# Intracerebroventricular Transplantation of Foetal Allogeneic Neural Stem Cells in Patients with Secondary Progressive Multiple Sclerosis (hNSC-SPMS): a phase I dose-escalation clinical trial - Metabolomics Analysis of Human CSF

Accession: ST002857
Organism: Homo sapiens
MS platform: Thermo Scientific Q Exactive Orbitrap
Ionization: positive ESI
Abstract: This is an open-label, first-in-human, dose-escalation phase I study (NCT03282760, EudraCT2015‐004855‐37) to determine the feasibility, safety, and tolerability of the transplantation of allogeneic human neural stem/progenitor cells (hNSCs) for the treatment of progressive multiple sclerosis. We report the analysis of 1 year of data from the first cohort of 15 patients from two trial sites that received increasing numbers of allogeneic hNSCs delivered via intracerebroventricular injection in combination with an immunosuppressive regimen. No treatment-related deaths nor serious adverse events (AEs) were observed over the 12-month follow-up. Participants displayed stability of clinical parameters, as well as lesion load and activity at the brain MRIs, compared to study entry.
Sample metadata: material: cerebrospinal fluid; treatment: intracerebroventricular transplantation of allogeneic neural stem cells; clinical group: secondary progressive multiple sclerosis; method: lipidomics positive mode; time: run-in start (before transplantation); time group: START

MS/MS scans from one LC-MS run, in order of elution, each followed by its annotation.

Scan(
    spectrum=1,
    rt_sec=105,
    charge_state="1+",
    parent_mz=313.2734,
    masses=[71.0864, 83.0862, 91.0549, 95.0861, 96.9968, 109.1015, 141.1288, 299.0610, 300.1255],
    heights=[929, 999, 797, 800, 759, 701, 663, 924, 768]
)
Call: The ion is C19H37O3+. (p = 0.99).
Assigned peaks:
- 71.0864 = C5H11+
- 83.0862 = C6H11+
- 91.0549 = C7H7+
- 95.0861 = C7H11+
- 109.1015 = C8H13+
- 141.1288 = C9H17O+ (loss of C10H20O2)

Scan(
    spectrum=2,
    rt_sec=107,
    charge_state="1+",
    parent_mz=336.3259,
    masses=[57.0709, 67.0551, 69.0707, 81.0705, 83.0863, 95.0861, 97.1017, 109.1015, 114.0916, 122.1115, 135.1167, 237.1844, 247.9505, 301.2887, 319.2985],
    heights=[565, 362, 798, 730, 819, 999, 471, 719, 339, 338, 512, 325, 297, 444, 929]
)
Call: The ion is C22H42NO+. (p = 0.99).
Assigned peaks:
- 57.0709 = C4H9+
- 67.0551 = C5H7+
- 69.0707 = C5H9+
- 81.0705 = C6H9+
- 83.0863 = C6H11+
- 95.0861 = C7H11+
- 97.1017 = C7H13+
- 109.1015 = C8H13+
- 114.0916 = C6H12NO+
- 135.1167 = C10H15+
- 301.2887 = C22H37+ (loss of H2O + NH3)

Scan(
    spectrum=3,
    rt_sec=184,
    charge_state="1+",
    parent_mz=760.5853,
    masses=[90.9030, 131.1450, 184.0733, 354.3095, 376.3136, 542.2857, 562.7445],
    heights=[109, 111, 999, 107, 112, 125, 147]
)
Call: Lipid: PC 34:1 (C42H82NO8P, [M+H]+). Sum composition; the individual chains are not resolved.
Assigned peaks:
- 184.0733 = C5H15NO4P+

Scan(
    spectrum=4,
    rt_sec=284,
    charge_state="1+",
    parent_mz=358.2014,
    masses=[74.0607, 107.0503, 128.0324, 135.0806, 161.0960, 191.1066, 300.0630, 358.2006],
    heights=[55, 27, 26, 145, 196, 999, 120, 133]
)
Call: The ion is C21H28NO4+. Likely class: Benzene and substituted derivatives. (p = 1.00).
Assigned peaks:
- 135.0806 = C9H11O+
- 161.0960 = C11H13O+ (loss of C10H15NO3)
- 191.1066 = C12H15O2+ (loss of C9H13NO2)
- 358.2006 = precursor

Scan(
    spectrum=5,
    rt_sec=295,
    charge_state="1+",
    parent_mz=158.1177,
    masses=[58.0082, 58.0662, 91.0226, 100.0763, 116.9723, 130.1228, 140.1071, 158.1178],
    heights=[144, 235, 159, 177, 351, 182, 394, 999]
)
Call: The ion is C8H16NO2+. (p = 0.99).
Assigned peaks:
- 58.0662 = C3H8N+ (loss of C5H8O2)
- 100.0763 = C5H10NO+ (loss of C3H6O)
- 130.1228 = C7H16NO+ (loss of CO)
- 140.1071 = C8H14NO+ (loss of H2O)
- 158.1178 = precursor
